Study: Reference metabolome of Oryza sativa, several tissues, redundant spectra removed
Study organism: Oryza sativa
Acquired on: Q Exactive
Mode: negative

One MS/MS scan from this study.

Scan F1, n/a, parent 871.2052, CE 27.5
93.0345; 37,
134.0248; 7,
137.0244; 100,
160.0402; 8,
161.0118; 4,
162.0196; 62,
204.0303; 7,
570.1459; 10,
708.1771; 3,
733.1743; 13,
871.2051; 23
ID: Unassigned.
